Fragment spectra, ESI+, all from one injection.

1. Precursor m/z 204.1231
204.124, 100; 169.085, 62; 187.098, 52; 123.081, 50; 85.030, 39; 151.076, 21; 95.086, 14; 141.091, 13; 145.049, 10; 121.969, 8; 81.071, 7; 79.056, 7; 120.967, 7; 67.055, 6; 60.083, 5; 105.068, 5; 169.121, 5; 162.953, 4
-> Ion formula C9H18NO4+; adduct and structure open. Eluted at 23 s.
Peaks:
- 204.124 = C9H18NO4+ (precursor)
- 169.085 = C9H13O3+ (H2O + NH3 lost)
- 151.076 = C9H11O2+ (2 H2O + NH3 lost)
- 145.049 = C6H9O4+ (C3H9N lost)
- 141.091 = C8H13O2+ (CH5NO2 lost)
- 123.081 = C8H11O+ (CH7NO3 lost)
- 95.086 = C7H11+ (C2H7NO4 lost)
- 67.055 = C5H7+ (C4H11NO4 lost)

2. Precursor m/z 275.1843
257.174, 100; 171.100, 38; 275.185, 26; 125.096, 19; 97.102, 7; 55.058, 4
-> Likely formula C14H26O5 ([M+H]+, ion C14H27O5+). Eluted at 25 s.
Peaks:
- 275.185 = C14H27O5+ (precursor)
- 257.174 = C14H25O4+ (H2O lost)
- 125.096 = C8H13O+ (C6H14O4 lost)
- 97.102 = C7H13+ (C7H14O5 lost)
Structure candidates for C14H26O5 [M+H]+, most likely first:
- neopentyl glycol azelate, CC(C)(CO)COC(=O)CCCCCCCC(=O)O (0.30)
- 9-(5-hydroxypentoxy)-9-oxononanoic acid, O=C(O)CCCCCCCC(=O)OCCCCCO (0.09)
- not listed (0.61)

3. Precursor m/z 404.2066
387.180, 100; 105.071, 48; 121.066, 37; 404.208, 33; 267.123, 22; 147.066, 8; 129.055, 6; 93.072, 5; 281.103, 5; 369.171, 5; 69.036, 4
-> Likely formula C22H26O6 ([M+NH4]+, ion C22H30NO6+). Eluted at 28 s.
Peaks:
- 404.208 = C22H30NO6+ (precursor)
- 387.180 = C22H27O6+ (NH3 lost)
- 369.171 = C22H25O5+ (H2O + NH3 lost)
- 281.103 = C14H17O6+ (C8H13N lost)
- 267.123 = C14H19O5+ (C8H11NO lost)
- 147.066 = C6H11O4+
- 129.055 = C6H9O3+
- 121.066 = C8H9O+
Structure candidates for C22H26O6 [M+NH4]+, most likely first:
- Cc1ccc(C2OC3COC(c4ccc(C)cc4)OC3C(C(O)CO)O2)cc1 (0.47)
- Cc1cccc(C2OC3COC(c4cccc(C)c4)OC3C(C(O)CO)O2)c1 (0.06)
- Cc1ccccc1C1OC2COC(c3ccccc3C)OC2C(C(O)CO)O1 (0.05)
- Cc1ccc(C2OCC(C3OC(c4ccc(C)cc4)OC3C(O)CO)O2)cc1 (0.04)
- not listed (0.38)

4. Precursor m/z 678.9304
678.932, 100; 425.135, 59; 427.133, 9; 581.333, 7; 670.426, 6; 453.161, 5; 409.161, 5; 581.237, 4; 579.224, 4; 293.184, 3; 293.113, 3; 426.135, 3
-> No confident match or formula. Eluted at 29 s.

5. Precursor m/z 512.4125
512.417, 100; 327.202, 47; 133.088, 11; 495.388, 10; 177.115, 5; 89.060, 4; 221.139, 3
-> Likely formula C26H54O8 ([M+NH4]+, ion C26H58NO8+). Eluted at 9 s.
Peaks:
- 512.417 = C26H58NO8+ (precursor)
- 495.388 = C26H55O8+ (NH3 lost)
- 327.202 = C14H31O8+ (C12H27N lost)
- 221.139 = C10H21O5+
- 177.115 = C11H15NO+•
- 89.060 = C4H9O2+
Structure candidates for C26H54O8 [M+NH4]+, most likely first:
- Dodecylheptaglycol, CCCCCCCCCCCCOCCOCCOCCOCCOCCOCCOCCO (0.14)
- CCCCCCCCCCC(C)OCCOCCOCCOCCOCCOCCOCCO (in silico) (0.07)
- CCCCCCCC(CCCC)OCCOCCOCCOCCOCCOCCOCCO (0.06)
- not listed (0.73)

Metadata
Organism or sample type: Homo sapiens
Material: postmortem serum
Method: positive mode
Clinical group: Sudden Infant Death Syndrome
Project: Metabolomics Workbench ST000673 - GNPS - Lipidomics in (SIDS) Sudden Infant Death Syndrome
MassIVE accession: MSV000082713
